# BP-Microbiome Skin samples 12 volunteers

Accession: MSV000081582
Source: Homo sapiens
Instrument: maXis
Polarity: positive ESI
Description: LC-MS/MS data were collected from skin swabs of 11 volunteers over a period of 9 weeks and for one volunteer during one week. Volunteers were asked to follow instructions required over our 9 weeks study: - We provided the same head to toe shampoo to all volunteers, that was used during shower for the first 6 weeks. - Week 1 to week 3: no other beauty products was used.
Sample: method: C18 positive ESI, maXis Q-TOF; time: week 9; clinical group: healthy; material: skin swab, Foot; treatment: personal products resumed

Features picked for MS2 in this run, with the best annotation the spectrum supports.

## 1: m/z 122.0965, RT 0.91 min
Low (0-10%):
79.015, 84.959, 105.007, 104.066, 106.069, 99.038, 101.076, 98.046
Mid (10-50%):
97.030, 100.032, 111.042, 88.022
High (50-100%):
105.069 [C8H9+ loss of NH3], 122.096 [C8H12N+ precursor]
Call: Ion formula C8H12N+; adduct and structure open.

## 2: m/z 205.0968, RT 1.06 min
Low (0-10%):
169.092, 144.081 [C10H10N+ loss of CH3NO2], 118.065 [C8H8N+ loss of C3H5NO2], 163.085, 132.078, 186.073, 170.059 [C11H8NO+ loss of H2O + NH3], 87.093, 120.077, 131.064
Mid (10-50%):
146.060 [C9H8NO+ loss of C2H5NO], 205.097 [C11H13N2O2+ precursor], 189.073
High (50-100%):
188.071 [C11H10NO2+ loss of NH3]
Call: Formula C11H12N2O2, ion [M+H]+. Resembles Tryptophan (NC(Cc1c[nH]c2ccccc12)C(=O)O) but not peak for peak; possibly an isomer. The isomer O=C(O)CNCc1c[nH]c2ccccc12 fits about as well.

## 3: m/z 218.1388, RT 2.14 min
Mid (10-50%):
201.110 [C10H17O4+ loss of NH3], 144.078, 155.129, 166.091, 137.095 [C9H13O+ loss of CH7NO3], 202.114, 95.051, 121.066 [C8H9O+ loss of C2H11NO3], 173.083
High (50-100%):
183.101 [C10H15O3+ loss of H2O + NH3], 165.091 [C10H13O2+ loss of 2 H2O + NH3], 127.073, 184.105, 125.057
Call: Ion formula C10H20NO4+; adduct and structure open.

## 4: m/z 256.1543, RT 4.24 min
Low (0-10%):
240.129, 123.044 [C7H7O2+ loss of C6H15NO2], 256.157 [C13H22NO4+ precursor], 139.110 [C9H15O+ loss of C4H7NO3], 95.045, 118.097, 210.122, 197.184, 239.193
Mid (10-50%):
105.032 [C7H5O+ loss of C6H17NO3], 164.078, 117.090 [C6H13O2+ loss of C7H9NO2]
High (50-100%):
163.075 [C10H11O2+ loss of C3H11NO2], 239.130 [C13H19O4+ loss of NH3]
Call: C13H22NO4+; most likely C13H18O4 as [M+NH4]+. No structure assigned. Class: Benzene and substituted derivatives.
